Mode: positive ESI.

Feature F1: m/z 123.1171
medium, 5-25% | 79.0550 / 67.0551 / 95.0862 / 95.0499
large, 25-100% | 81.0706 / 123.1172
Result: Ion formula C9H15+; adduct and structure open. Retention 745 s.
Peak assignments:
67.0551 C5H7+ (loss of C4H8)
79.0550 C6H7+ (loss of C3H8)
81.0706 C6H9+ (loss of C3H6)
95.0862 C7H11+ (loss of C2H4)
123.1172 precursor

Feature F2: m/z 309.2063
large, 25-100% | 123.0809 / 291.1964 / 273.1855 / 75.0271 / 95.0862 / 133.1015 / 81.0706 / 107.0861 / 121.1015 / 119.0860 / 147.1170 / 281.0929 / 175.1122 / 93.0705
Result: Ion formula C18H29O4+; adduct and structure open. Retention 748 s.
Peak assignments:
81.0706 C6H9+
93.0705 C7H9+
95.0862 C7H11+
107.0861 C8H11+
119.0860 C9H11+ (loss of C9H18O4)
121.1015 C9H13+ (loss of C9H16O4)
123.0809 C8H11O+ (loss of C10H18O3)
133.1015 C10H13+ (loss of C8H16O4)
147.1170 C11H15+ (loss of C7H14O4)
175.1122 C12H15O+ (loss of C6H14O3)
273.1855 C18H25O2+ (loss of 2 H2O)
291.1964 C18H27O3+ (loss of H2O)

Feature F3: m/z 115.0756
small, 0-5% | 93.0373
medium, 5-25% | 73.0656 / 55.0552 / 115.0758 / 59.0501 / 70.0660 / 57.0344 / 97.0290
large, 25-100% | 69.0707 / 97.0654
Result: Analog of Mevalolactone (CC1(O)CCOC(=O)C1); mass difference -15.9949, -O. Likely C6H10O2, observed as [M+H]+. Most simply one oxygen fewer (a deoxy form), position undetermined. The scaffold is a hypothesis. Retention 747 s.
Peak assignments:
55.0552 C4H7+ (loss of C2H4O2)
59.0501 C3H7O+ (loss of C3H4O)
69.0707 C5H9+ (loss of CH2O2)
73.0656 C4H9O+ (loss of C2H2O)
97.0654 C6H9O+ (loss of H2O)
115.0758 precursor

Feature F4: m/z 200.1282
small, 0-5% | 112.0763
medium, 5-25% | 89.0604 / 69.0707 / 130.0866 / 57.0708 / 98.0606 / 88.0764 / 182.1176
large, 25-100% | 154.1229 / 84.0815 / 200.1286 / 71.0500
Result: Ion formula C10H18NO3+; adduct and structure open. Retention 746 s.
Peak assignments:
57.0708 C4H9+ (loss of C6H9NO3)
69.0707 C5H9+ (loss of C5H9NO3)
71.0500 C4H7O+ (loss of C6H11NO2)
84.0815 C5H10N+ (loss of C5H8O3)
88.0764 C4H10NO+ (loss of C6H8O2)
89.0604 C4H9O2+ (loss of C6H9NO)
98.0606 C5H8NO+ (loss of C5H10O2)
112.0763 C6H10NO+ (loss of C4H8O2)
130.0866 C6H12NO2+ (loss of C4H6O)
154.1229 C9H16NO+ (loss of CH2O2)
182.1176 C10H16NO2+ (loss of H2O)
200.1286 precursor

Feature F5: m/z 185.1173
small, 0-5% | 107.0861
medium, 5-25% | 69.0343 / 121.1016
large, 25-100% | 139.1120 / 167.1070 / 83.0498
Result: Ion formula C10H17O3+; adduct and structure open. Retention 742 s.
Peak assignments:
69.0343 C4H5O+ (loss of C6H12O2)
83.0498 C5H7O+ (loss of C5H10O2)
107.0861 C8H11+ (loss of C2H6O3)
121.1016 C9H13+ (loss of CH2O2 + H2O)
139.1120 C9H15O+ (loss of CH2O2)
167.1070 C10H15O2+ (loss of H2O)

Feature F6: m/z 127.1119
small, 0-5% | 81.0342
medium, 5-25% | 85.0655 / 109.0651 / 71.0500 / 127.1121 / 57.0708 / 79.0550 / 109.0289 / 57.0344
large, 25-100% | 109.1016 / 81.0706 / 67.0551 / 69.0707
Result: Ion formula C8H15O+; adduct and structure open. Possibly formed in the source. Retention 742 s.
Peak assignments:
57.0344 C3H5O+ (loss of C5H10)
57.0708 C4H9+ (loss of C4H6O)
67.0551 C5H7+ (loss of C3H8O)
69.0707 C5H9+ (loss of C3H6O)
71.0500 C4H7O+ (loss of C4H8)
79.0550 C6H7+ (loss of C2H8O)
81.0706 C6H9+ (loss of C2H6O)
85.0655 C5H9O+ (loss of C3H6)
109.1016 C8H13+ (loss of H2O)
127.1121 precursor

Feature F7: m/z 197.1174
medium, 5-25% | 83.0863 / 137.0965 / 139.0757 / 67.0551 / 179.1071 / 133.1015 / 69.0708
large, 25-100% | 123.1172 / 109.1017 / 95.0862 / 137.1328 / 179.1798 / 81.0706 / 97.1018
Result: Ion formula C11H17O3+; adduct and structure open. Retention 742 s.
Peak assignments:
67.0551 C5H7+ (loss of C6H10O3)
69.0708 C5H9+ (loss of C6H8O3)
81.0706 C6H9+ (loss of C5H8O3)
83.0863 C6H11+ (loss of C5H6O3)
95.0862 C7H11+ (loss of C4H6O3)
97.1018 C7H13+ (loss of C4H4O3)
109.1017 C8H13+ (loss of C3H4O3)
123.1172 C9H15+ (loss of C2H2O3)
133.1015 C10H13+ (loss of CH2O2 + H2O)
137.0965 C9H13O+ (loss of C2H4O2)
139.0757 C8H11O2+ (loss of C3H6O)
179.1071 C11H15O2+ (loss of H2O)

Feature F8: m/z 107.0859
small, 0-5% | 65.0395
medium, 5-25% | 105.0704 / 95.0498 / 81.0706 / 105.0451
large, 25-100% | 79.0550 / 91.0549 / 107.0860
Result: Ion formula C8H11+; adduct and structure open. Retention 746 s.
Peak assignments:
65.0395 C5H5+ (loss of C3H6)
79.0550 C6H7+ (loss of C2H4)
81.0706 C6H9+ (loss of C2H2)
91.0549 C7H7+ (loss of CH4)
107.0860 precursor

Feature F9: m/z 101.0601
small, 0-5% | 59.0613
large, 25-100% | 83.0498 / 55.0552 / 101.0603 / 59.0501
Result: Ion formula C5H9O2+; adduct and structure open. Class: Lactones. Retention 747 s.
Peak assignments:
55.0552 C4H7+ (loss of CH2O2)
59.0501 C3H7O+ (loss of C2H2O)
83.0498 C5H7O+ (loss of H2O)
101.0603 precursor

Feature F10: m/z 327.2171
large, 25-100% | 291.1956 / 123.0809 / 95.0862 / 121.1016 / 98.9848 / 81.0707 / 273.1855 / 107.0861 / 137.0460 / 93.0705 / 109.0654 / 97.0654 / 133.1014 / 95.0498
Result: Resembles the [M+H-H2O]+ spectrum of FA 18:3;O2 (m/z 293.2111); the precursor differs by +H2O2. Ion formula C18H31O5+. The link is tentative. Retention 741 s.
Peak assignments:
81.0707 C6H9+
93.0705 C7H9+
95.0498 C6H7O+
95.0862 C7H11+
97.0654 C6H9O+
107.0861 C8H11+
109.0654 C7H9O+
121.1016 C9H13+
123.0809 C8H11O+
133.1014 C10H13+ (loss of C8H18O5)

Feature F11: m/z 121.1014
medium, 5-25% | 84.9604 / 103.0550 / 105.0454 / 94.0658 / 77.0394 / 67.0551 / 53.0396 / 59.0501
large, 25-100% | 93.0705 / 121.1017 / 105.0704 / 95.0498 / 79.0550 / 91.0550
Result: Ion formula C9H13+; adduct and structure open. Retention 742 s.
Peak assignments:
53.0396 C4H5+ (loss of C5H8)
67.0551 C5H7+ (loss of C4H6)
77.0394 C6H5+ (loss of C3H8)
79.0550 C6H7+ (loss of C3H6)
91.0550 C7H7+ (loss of C2H6)
93.0705 C7H9+ (loss of C2H4)
105.0704 C8H9+ (loss of CH4)
121.1017 precursor
Structure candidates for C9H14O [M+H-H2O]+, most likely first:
0.06 2-methylocta-3,5,7-trien-2-ol, C=CC=CC=CC(C)(C)O
0.06 nona-3,5,7-trien-2-ol, CC=CC=CC=CC(C)O
0.04 2,6-dimethylhept-5-en-3-yn-2-ol, CC(C)=CC#CC(C)(C)O
0.84 other

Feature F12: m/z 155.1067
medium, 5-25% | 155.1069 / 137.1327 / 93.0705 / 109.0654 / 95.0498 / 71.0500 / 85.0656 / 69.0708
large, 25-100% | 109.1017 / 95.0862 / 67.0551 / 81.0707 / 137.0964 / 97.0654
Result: Ion formula C9H15O2+; adduct and structure open. Retention 746 s.
Peak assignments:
67.0551 C5H7+ (loss of C4H8O2)
69.0708 C5H9+ (loss of C4H6O2)
71.0500 C4H7O+ (loss of C5H8O)
81.0707 C6H9+ (loss of C3H6O2)
85.0656 C5H9O+ (loss of C4H6O)
93.0705 C7H9+ (loss of C2H6O2)
95.0498 C6H7O+ (loss of C3H8O)
95.0862 C7H11+ (loss of C2H4O2)
97.0654 C6H9O+ (loss of C3H6O)
109.0654 C7H9O+ (loss of C2H6O)
109.1017 C8H13+ (loss of CH2O2)
137.0964 C9H13O+ (loss of H2O)
155.1069 precursor

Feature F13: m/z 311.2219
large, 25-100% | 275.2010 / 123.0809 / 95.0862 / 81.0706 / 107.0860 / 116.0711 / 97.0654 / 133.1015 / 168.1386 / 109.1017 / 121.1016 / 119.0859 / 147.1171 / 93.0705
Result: Ion formula C18H31O4+; adduct and structure open. Retention 745 s.
Peak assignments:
81.0706 C6H9+
93.0705 C7H9+
95.0862 C7H11+
97.0654 C6H9O+
107.0860 C8H11+
109.1017 C8H13+
119.0859 C9H11+ (loss of C9H20O4)
121.1016 C9H13+ (loss of C9H18O4)
123.0809 C8H11O+ (loss of C10H20O3)
133.1015 C10H13+ (loss of C8H18O4)
147.1171 C11H15+ (loss of C7H16O4)
275.2010 C18H27O2+ (loss of 2 H2O)

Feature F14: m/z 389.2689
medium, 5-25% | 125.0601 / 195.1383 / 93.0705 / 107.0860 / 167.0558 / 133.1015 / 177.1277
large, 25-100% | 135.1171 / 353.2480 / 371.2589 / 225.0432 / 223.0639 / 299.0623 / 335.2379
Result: Ion formula C24H37O4+; adduct and structure open. Retention 746 s.
Peak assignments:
93.0705 C7H9+
107.0860 C8H11+
125.0601 C7H9O2+
133.1015 C10H13+
135.1171 C10H15+
177.1277 C12H17O+
195.1383 C12H19O2+ (loss of C12H18O2)
335.2379 C24H31O+ (loss of 3 H2O)
353.2480 C24H33O2+ (loss of 2 H2O)
371.2589 C24H35O3+ (loss of H2O)

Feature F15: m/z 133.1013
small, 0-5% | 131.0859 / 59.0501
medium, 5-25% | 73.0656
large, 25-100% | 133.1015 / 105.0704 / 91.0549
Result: Ion formula C10H13+; adduct and structure open. Retention 745 s.
Peak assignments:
91.0549 C7H7+ (loss of C3H6)
105.0704 C8H9+ (loss of C2H4)
133.1015 precursor

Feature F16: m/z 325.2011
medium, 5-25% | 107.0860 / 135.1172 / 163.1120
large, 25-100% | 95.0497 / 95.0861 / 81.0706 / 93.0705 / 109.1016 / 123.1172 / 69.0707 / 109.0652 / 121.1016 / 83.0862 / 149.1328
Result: Ion formula C18H29O5+; adduct and structure open. Retention 743 s.
Peak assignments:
69.0707 C5H9+
81.0706 C6H9+
83.0862 C6H11+
93.0705 C7H9+
95.0497 C6H7O+
95.0861 C7H11+
107.0860 C8H11+
109.0652 C7H9O+
109.1016 C8H13+
121.1016 C9H13+
123.1172 C9H15+
135.1172 C10H15+ (loss of C8H14O5)
149.1328 C11H17+ (loss of C7H12O5)
163.1120 C11H15O+ (loss of C7H14O4)

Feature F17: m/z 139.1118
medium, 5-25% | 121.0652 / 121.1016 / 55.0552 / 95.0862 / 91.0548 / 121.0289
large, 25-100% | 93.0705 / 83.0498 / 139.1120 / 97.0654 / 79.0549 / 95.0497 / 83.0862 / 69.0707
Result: Ion formula C9H15O+; adduct and structure open. Retention 744 s.
Peak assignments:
55.0552 C4H7+ (loss of C5H8O)
69.0707 C5H9+ (loss of C4H6O)
79.0549 C6H7+ (loss of C3H8O)
83.0498 C5H7O+ (loss of C4H8)
83.0862 C6H11+ (loss of C3H4O)
91.0548 C7H7+ (loss of C2H8O)
93.0705 C7H9+ (loss of C2H6O)
95.0497 C6H7O+ (loss of C3H8)
95.0862 C7H11+ (loss of C2H4O)
97.0654 C6H9O+ (loss of C3H6)
121.1016 C9H13+ (loss of H2O)
139.1120 precursor

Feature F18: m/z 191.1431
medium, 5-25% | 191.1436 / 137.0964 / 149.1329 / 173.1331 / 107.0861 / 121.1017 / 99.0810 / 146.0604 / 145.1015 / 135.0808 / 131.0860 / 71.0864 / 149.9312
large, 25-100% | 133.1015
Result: Ion formula C13H19O+; adduct and structure open. Retention 741 s.
Peak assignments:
71.0864 C5H11+ (loss of C8H8O)
99.0810 C6H11O+ (loss of C7H8)
107.0861 C8H11+ (loss of C5H8O)
121.1017 C9H13+ (loss of C4H6O)
131.0860 C10H11+ (loss of C3H8O)
133.1015 C10H13+ (loss of C3H6O)
135.0808 C9H11O+ (loss of C4H8)
137.0964 C9H13O+ (loss of C4H6)
145.1015 C11H13+ (loss of C2H6O)
149.1329 C11H17+ (loss of C2H2O)
173.1331 C13H17+ (loss of H2O)
191.1436 precursor

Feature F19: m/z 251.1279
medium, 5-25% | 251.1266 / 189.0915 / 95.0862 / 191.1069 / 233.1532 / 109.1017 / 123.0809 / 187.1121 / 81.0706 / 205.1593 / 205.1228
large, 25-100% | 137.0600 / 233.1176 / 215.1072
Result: Ion formula C14H19O4+; adduct and structure open. Retention 747 s.
Peak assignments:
81.0706 C6H9+ (loss of C8H10O4)
95.0862 C7H11+ (loss of C7H8O4)
109.1017 C8H13+ (loss of C6H6O4)
123.0809 C8H11O+ (loss of C6H8O3)
137.0600 C8H9O2+ (loss of C6H10O2)
187.1121 C13H15O+ (loss of CH2O2 + H2O)
189.0915 C12H13O2+ (loss of C2H6O2)
191.1069 C12H15O2+ (loss of C2H4O2)
205.1228 C13H17O2+ (loss of CH2O2)
215.1072 C14H15O2+ (loss of 2 H2O)
233.1176 C14H17O3+ (loss of H2O)
251.1266 precursor

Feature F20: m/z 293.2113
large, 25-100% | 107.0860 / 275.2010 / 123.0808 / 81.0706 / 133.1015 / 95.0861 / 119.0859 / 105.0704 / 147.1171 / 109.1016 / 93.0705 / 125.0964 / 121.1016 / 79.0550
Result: Ion formula C18H29O3+; adduct and structure open. Class: Fatty Acyls. Retention 748 s.
Peak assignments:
79.0550 C6H7+
81.0706 C6H9+
93.0705 C7H9+
95.0861 C7H11+ (loss of C11H18O3)
105.0704 C8H9+ (loss of C10H20O3)
107.0860 C8H11+ (loss of C10H18O3)
109.1016 C8H13+ (loss of C10H16O3)
119.0859 C9H11+ (loss of C9H18O3)
121.1016 C9H13+ (loss of C9H16O3)
123.0808 C8H11O+ (loss of C10H18O2)
125.0964 C8H13O+ (loss of C10H16O2)
133.1015 C10H13+ (loss of C8H16O3)
147.1171 C11H15+ (loss of C7H14O3)
275.2010 C18H27O2+ (loss of H2O)

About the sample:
Species: Mus musculus
Instrument: Q-Exactive
Study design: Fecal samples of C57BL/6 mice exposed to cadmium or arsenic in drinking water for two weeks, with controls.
Time: 2 weeks exposure
Method: nanoLC Q-Exactive positive DDA
Material: feces
Medium: drinking water
Strain: C57BL/6
Data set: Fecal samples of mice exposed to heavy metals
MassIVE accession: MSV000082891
